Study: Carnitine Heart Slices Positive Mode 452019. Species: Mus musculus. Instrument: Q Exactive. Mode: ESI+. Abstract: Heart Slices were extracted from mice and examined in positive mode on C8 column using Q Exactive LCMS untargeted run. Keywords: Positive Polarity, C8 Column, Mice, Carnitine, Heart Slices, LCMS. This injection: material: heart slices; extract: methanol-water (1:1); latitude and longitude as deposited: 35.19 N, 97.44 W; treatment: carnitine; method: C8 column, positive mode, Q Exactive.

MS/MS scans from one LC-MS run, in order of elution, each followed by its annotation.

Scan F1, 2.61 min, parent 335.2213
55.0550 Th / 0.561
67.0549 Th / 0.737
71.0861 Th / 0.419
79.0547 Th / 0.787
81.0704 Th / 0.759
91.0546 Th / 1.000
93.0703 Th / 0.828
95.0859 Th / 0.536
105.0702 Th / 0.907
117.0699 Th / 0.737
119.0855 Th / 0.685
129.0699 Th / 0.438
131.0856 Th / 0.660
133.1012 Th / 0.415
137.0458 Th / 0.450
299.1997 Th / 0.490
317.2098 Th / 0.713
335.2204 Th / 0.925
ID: Unknown.

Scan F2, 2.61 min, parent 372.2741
67.0549 Th / 0.523 = C5H7+
79.0548 Th / 0.597 = C6H7+
81.0704 Th / 0.570 = C6H9+
91.0546 Th / 0.749 = C7H7+
93.0703 Th / 0.496 = C7H9+
95.0496 Th / 0.264 = C6H7O+
95.0860 Th / 0.331 = C7H11+
105.0702 Th / 0.449 = C8H9+
107.0494 Th / 0.334 = C7H7O+
109.0651 Th / 0.311 = C7H9O+
117.0701 Th / 0.506 = C9H9+
119.0857 Th / 0.374 = C9H11+
129.0699 Th / 0.306 = C10H9+
131.0855 Th / 0.404 = C10H11+
133.1012 Th / 0.308 = C10H13+
137.0458 Th / 1.000 = C4H9O5+
143.0854 Th / 0.323 = C11H11+
161.0959 Th / 0.319 = C11H13O+
ID: Ion formula C20H38NO5+; adduct and structure open. Confidence 0.90.
Ranked candidates for C20H34O5 [M+NH4]+: 23% alprostadil, CCCCCC(O)C=CC1C(O)CC(=O)C1CCCCCCC(=O)O; 5% Prostaglandin H1, CCCCCC(O)C=CC1C2CC(OO2)C1CCCCCCC(=O)O; 72% not listed

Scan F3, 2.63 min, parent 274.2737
57.0706 Th / 0.071 = C4H9+
67.0548 Th / 0.048 = C5H7+
70.0657 Th / 0.095
79.0547 Th / 0.044 = C6H7+
81.0704 Th / 0.053 = C6H9+
88.0761 Th / 0.139
91.0545 Th / 0.073
93.0702 Th / 0.038 = C7H9+
95.0858 Th / 0.041 = C7H11+
102.0917 Th / 0.040
105.0701 Th / 0.072
106.0865 Th / 0.075
119.0856 Th / 0.048
131.0855 Th / 0.048
133.1012 Th / 0.045
145.1008 Th / 0.043
256.2630 Th / 0.052 = C16H34NO+ (H2O lost)
274.2735 Th / 1.000 = C16H36NO2+ precursor
ID: Ion formula C16H36NO2+; adduct and structure open. Confidence 1.00.

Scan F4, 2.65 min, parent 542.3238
60.0815 Th / 0.150 = C3H10N+
67.0548 Th / 0.027
71.0735 Th / 0.058
79.0547 Th / 0.027
86.0968 Th / 0.509 = C5H12N+
87.1002 Th / 0.026
91.0546 Th / 0.043 = C7H7+
98.9844 Th / 0.045 = H4O4P+
104.1072 Th / 0.819 = C5H14NO+
105.0701 Th / 0.021
105.1105 Th / 0.038
124.9998 Th / 0.282 = C2H6O4P+
131.0856 Th / 0.021
184.0732 Th / 1.000 = C5H15NO4P+
185.0768 Th / 0.049
524.3174 Th / 0.031
542.3259 Th / 0.164 = C28H49NO7P+ precursor
ID: Fragments are those of a lysophosphatidylcholine. Mass fits LPC 20:5, C28H48NO7P, as [M+H]+. The chain is known only by its carbons and double bonds.

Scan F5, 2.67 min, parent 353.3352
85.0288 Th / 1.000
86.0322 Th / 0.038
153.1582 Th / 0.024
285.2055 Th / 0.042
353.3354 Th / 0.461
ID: Not annotated.

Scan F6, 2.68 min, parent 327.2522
55.0185 Th / 0.383
55.0550 Th / 0.612 = C4H7+
67.0548 Th / 1.000 = C5H7+
69.0705 Th / 0.584 = C5H9+
79.0547 Th / 0.611 = C6H7+
81.0703 Th / 0.879 = C6H9+
83.0860 Th / 0.368 = C6H11+
91.0546 Th / 0.450 = C7H7+
93.0702 Th / 0.750 = C7H9+
95.0859 Th / 0.716 = C7H11+
97.1015 Th / 0.350 = C7H13+
105.0701 Th / 0.373 = C8H9+
107.0857 Th / 0.513 = C8H11+
109.1013 Th / 0.561 = C8H13+
121.1012 Th / 0.318 = C9H13+
277.2155 Th / 0.972 = C18H29O2+ (CH6O2 lost)
295.2266 Th / 0.388 = C18H31O3+ (CH4O lost)
309.2426 Th / 0.339
ID: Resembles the [M+H-H2O]+ spectrum of FA 18:1;O methyl ester (m/z 295.2632); the precursor differs by +O2. Ion formula C19H35O4+. The link is tentative.

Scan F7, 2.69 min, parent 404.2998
55.0549 Th / 0.427 = C4H7+
57.0343 Th / 0.253 = C3H5O+
67.0548 Th / 1.000 = C5H7+
69.0704 Th / 0.302 = C5H9+
71.0861 Th / 0.382 = C5H11+
79.0547 Th / 0.444 = C6H7+
81.0703 Th / 0.661 = C6H9+
83.0859 Th / 0.241 = C6H11+
91.0546 Th / 0.348 = C7H7+
93.0702 Th / 0.510 = C7H9+
95.0858 Th / 0.370 = C7H11+
109.1013 Th / 0.613 = C8H13+
173.1174 Th / 0.294 = C9H17O3+
227.1278 Th / 0.300
229.1431 Th / 0.903 = C12H21O4+
269.1744 Th / 0.430
277.2156 Th / 0.406 = C18H29O2+
351.2523 Th / 0.671 = C21H35O4+ (2 H2O + NH3 lost)
ID: Likely formula C21H38O6 ([M+NH4]+, ion C21H42NO6+). Confidence 0.97.

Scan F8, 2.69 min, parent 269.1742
55.0550 Th / 0.248 = C4H7+
57.0342 Th / 0.250 = C3H5O+
57.0706 Th / 0.234 = C4H9+
67.0548 Th / 0.801 = C5H7+
69.0705 Th / 0.342 = C5H9+
79.0548 Th / 0.457 = C6H7+
81.0704 Th / 1.000 = C6H9+
83.0860 Th / 0.238 = C6H11+
91.0546 Th / 0.276 = C7H7+
93.0702 Th / 0.707 = C7H9+
95.0859 Th / 0.375 = C7H11+
107.0858 Th / 0.346 = C8H11+
121.1013 Th / 0.184 = C9H13+
137.0457 Th / 0.339
149.1324 Th / 0.380 = C11H17+
159.1166 Th / 0.264 = C12H15+
195.1378 Th / 0.176 = C12H19O2+ (C3H6O2 lost)
269.1743 Th / 0.892 = C15H25O4+ precursor
ID: Ion formula C15H25O4+; adduct and structure open. Confidence 1.00.

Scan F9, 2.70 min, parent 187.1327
55.0550 Th / 0.283 = C4H7+
67.0549 Th / 1.000 = C5H7+
79.0548 Th / 0.125 = C6H7+
81.0704 Th / 0.243 = C6H9+
83.0860 Th / 0.196 = C6H11+
91.0546 Th / 0.255 = C7H7+ (C3H12O3 lost)
93.0702 Th / 0.131 = C7H9+ (C3H10O3 lost)
95.0859 Th / 0.175 = C7H11+ (C3H8O3 lost)
109.1014 Th / 0.924 = C8H13+ (C2H6O3 lost)
113.0000 Th / 0.236
117.0701 Th / 0.159 = C9H9+ (CH10O3 lost)
118.9676 Th / 0.139
119.0856 Th / 0.171 = C9H11+ (CH8O3 lost)
129.0703 Th / 0.127
131.0856 Th / 0.183
145.1011 Th / 0.142
155.1065 Th / 0.165 = C9H15O2+ (CH4O lost)
173.1172 Th / 0.160 = C9H17O3+ (CH2 lost)
ID: Likely formula C10H18O3 ([M+H]+, ion C10H19O3+). Confidence 0.93.
Ranked candidates for C10H18O3 [M+H]+: 33% Methyl 9-oxononanoate, COC(=O)CCCCCCCC=O; 67% not listed

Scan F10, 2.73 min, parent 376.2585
57.0706 Th / 0.373 = C4H9+
67.0549 Th / 0.024 = C5H7+
81.0705 Th / 0.022 = C6H9+
91.0545 Th / 0.025 = C7H7+
93.0702 Th / 0.020 = C7H9+
105.0699 Th / 0.018 = C8H9+
125.0710 Th / 0.038 = C6H9N2O+
126.0550 Th / 0.043 = C6H8NO2+
208.1442 Th / 0.018 = C11H18N3O+
209.1283 Th / 0.102 = C11H17N2O2+
218.1286 Th / 0.035 = C12H16N3O+
219.1123 Th / 0.020
275.1748 Th / 0.065 = C16H23N2O2+
292.2014 Th / 0.075 = C16H26N3O2+ (C5H8O lost)
293.1831 Th / 0.065
302.1858 Th / 0.156 = C17H24N3O2+ (C4H10O lost)
303.1886 Th / 0.026
376.2588 Th / 1.000 = C21H34N3O3+ precursor
ID: Ion formula C21H34N3O3+; adduct and structure open. Confidence 0.97.

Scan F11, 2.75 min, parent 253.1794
55.0549 Th / 0.245 = C4H7+
67.0548 Th / 0.430 = C5H7+
69.0705 Th / 0.247 = C5H9+
79.0547 Th / 0.374 = C6H7+
81.0703 Th / 1.000 = C6H9+
83.0859 Th / 0.164 = C6H11+
91.0546 Th / 0.264 = C7H7+
93.0702 Th / 0.371 = C7H9+
95.0859 Th / 0.428 = C7H11+
98.9844 Th / 0.145
105.0701 Th / 0.165 = C8H9+
107.0857 Th / 0.290 = C8H11+
109.0650 Th / 0.492 = C7H9O+
109.1014 Th / 0.213 = C8H13+
119.0856 Th / 0.271 = C9H11+
121.1011 Th / 0.175 = C9H13+
133.1011 Th / 0.189 = C10H13+
235.1688 Th / 0.539 = C15H23O2+ (H2O lost)
ID: Ion formula C15H25O3+; adduct and structure open. Confidence 1.00.

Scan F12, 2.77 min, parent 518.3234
60.0815 Th / 0.089 = C3H10N+
67.0548 Th / 0.022
71.0735 Th / 0.033
86.0969 Th / 0.388 = C5H12N+
98.9845 Th / 0.029
104.1073 Th / 0.326 = C5H14NO+
124.9999 Th / 0.232
184.0732 Th / 1.000
518.3254 Th / 0.071 = C24H50NNaO7P+ precursor
ID: Ion formula C24H50NNaO7P+; adduct and structure open. Another ion of the same compound would help confirm this. Confidence 0.92.

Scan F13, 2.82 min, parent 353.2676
55.0550 Th / 0.081 = C4H7+
67.0548 Th / 0.311 = C5H7+
71.0861 Th / 0.095 = C5H11+
79.0547 Th / 0.179 = C6H7+
81.0703 Th / 0.295 = C6H9+
85.0288 Th / 1.000 = C4H5O2+
91.0546 Th / 0.110 = C7H7+
93.0702 Th / 0.262 = C7H9+
95.0858 Th / 0.246 = C7H11+
105.0702 Th / 0.087 = C8H9+
107.0857 Th / 0.143 = C8H11+
109.1012 Th / 0.115 = C8H13+
121.1013 Th / 0.111 = C9H13+
135.1168 Th / 0.099 = C10H15+
149.1323 Th / 0.085 = C11H17+
179.1431 Th / 0.077 = C12H19O+
243.2101 Th / 0.095 = C18H27+
261.2207 Th / 0.241 = C18H29O+ (C3H8O3 lost)
ID: Ion formula C21H37O4+; adduct and structure open. Confidence 1.00.

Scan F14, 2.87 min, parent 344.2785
55.0549 Th / 0.513 = C4H7+
67.0548 Th / 0.418 = C5H7+
69.0704 Th / 0.226 = C5H9+
71.0861 Th / 0.642 = C5H11+
79.0548 Th / 0.378 = C6H7+
81.0704 Th / 0.403 = C6H9+
83.0860 Th / 0.323 = C6H11+
85.0288 Th / 0.926 = C4H5O2+
88.0761 Th / 0.261
93.0703 Th / 0.327 = C7H9+
97.1015 Th / 0.753 = C7H13+
99.0808 Th / 0.386 = C6H11O+
107.0858 Th / 0.436 = C8H11+
125.0961 Th / 0.744 = C8H13O+
203.1276 Th / 1.000 = C10H19O4+
277.2157 Th / 0.553 = C18H29O2+ (CH9NO2 lost)
309.2427 Th / 0.430 = C19H33O3+ (H2O + NH3 lost)
344.2803 Th / 0.370 = C19H38NO4+ precursor
ID: Ion formula C19H38NO4+; adduct and structure open. Confidence 0.97.

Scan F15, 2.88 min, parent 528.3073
62.0607 Th / 0.667 = C2H8NO+
67.0548 Th / 0.673 = C5H7+
69.0704 Th / 0.230 = C5H9+
79.0547 Th / 0.546 = C6H7+
81.0703 Th / 0.495 = C6H9+
86.0969 Th / 0.243 = C5H12N+
88.0396 Th / 0.271 = C3H6NO2+
91.0546 Th / 0.661 = C7H7+
93.0703 Th / 0.571 = C7H9+
95.0858 Th / 0.373 = C7H11+
98.9845 Th / 0.351 = H4O4P+
104.1074 Th / 0.338 = C5H14NO+
105.0702 Th / 0.356 = C8H9+
184.0728 Th / 0.225 = C5H15NO4P+
386.2758 Th / 0.341
387.2886 Th / 1.000 = C25H39O3+
388.2926 Th / 0.251
389.3042 Th / 0.708 = C25H41O3+
ID: Ion formula C27H47NO7P+; adduct and structure open. Confidence 1.00.

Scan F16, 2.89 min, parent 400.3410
57.0707 Th / 0.025
60.0815 Th / 0.089 = C3H10N+
71.0860 Th / 0.020
81.0705 Th / 0.021
85.0288 Th / 1.000 = C4H5O2+
86.0322 Th / 0.048
144.1017 Th / 0.024
341.2677 Th / 0.038
400.3415 Th / 0.469 = C23H46NO4+ precursor
ID: Ion formula C23H46NO4+; adduct and structure open. Class: Fatty Acyls. Confidence 1.00.

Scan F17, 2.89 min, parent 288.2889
57.0706 Th / 0.113 = C4H9+
67.0548 Th / 0.037 = C5H7+
70.0657 Th / 0.113
71.0861 Th / 0.072 = C5H11+
81.0703 Th / 0.051 = C6H9+
88.0761 Th / 0.194
91.0545 Th / 0.063
95.0859 Th / 0.035 = C7H11+
105.0701 Th / 0.074
106.0865 Th / 0.225
113.0598 Th / 0.047
117.0699 Th / 0.035
119.0856 Th / 0.067
131.0853 Th / 0.032
133.1011 Th / 0.039
145.1011 Th / 0.032
147.1168 Th / 0.033
288.2890 Th / 1.000 = C17H38NO2+ precursor
ID: Ion formula C17H38NO2+; adduct and structure open. Confidence 1.00.

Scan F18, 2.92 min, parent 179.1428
55.0549 Th / 0.303 = C4H7+
67.0548 Th / 0.775 = C5H7+
69.0704 Th / 0.179 = C5H9+
79.0547 Th / 0.631 = C6H7+
81.0339 Th / 0.172 = C5H5O+ (C7H14 lost)
81.0703 Th / 1.000 = C6H9+ (C6H10O lost)
83.0496 Th / 0.259 = C5H7O+ (C7H12 lost)
91.0546 Th / 0.627 = C7H7+ (C5H12O lost)
93.0702 Th / 0.432 = C7H9+ (C5H10O lost)
95.0858 Th / 0.657 = C7H11+ (C5H8O lost)
97.0651 Th / 0.240 = C6H9O+ (C6H10 lost)
105.0701 Th / 0.313 = C8H9+ (C4H10O lost)
109.0649 Th / 0.343 = C7H9O+ (C5H10 lost)
119.0491 Th / 0.194
119.0856 Th / 0.393 = C9H11+ (C3H8O lost)
133.1012 Th / 0.253 = C10H13+ (C2H6O lost)
161.1324 Th / 0.200 = C12H17+ (H2O lost)
179.1428 Th / 0.806 = C12H19O+ precursor
ID: Ion formula C12H19O+; adduct and structure open. Confidence 1.00.

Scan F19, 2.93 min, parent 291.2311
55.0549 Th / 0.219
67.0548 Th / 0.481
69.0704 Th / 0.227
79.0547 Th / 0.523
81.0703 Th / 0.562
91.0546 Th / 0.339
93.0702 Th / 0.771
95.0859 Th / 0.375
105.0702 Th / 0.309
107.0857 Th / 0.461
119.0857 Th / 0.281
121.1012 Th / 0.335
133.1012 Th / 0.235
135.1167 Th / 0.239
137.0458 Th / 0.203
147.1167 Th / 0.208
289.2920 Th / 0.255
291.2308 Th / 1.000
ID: No confident match or formula.

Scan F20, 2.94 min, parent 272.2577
55.0549 Th / 0.057 = C4H7+
57.0706 Th / 0.503 = C4H9+
62.0607 Th / 0.352 = C2H8NO+
67.0548 Th / 0.080 = C5H7+
69.0704 Th / 0.098 = C5H9+
71.0861 Th / 0.284 = C5H11+
72.0450 Th / 0.282 = C3H6NO+
81.0704 Th / 0.084 = C6H9+
83.0861 Th / 0.053 = C6H11+
85.1016 Th / 0.137 = C6H13+
90.0554 Th / 0.172 = C3H8NO2+
95.0858 Th / 0.099 = C7H11+
109.1014 Th / 0.058 = C8H13+
121.0284 Th / 0.064
244.2632 Th / 0.344 = C15H34NO+ (CO lost)
245.2661 Th / 0.060
254.2474 Th / 0.173 = C16H32NO+ (H2O lost)
272.2577 Th / 1.000 = C16H34NO2+ precursor
ID: Lipid: NAE 14:0 (C16H33NO2, [M+H]+).
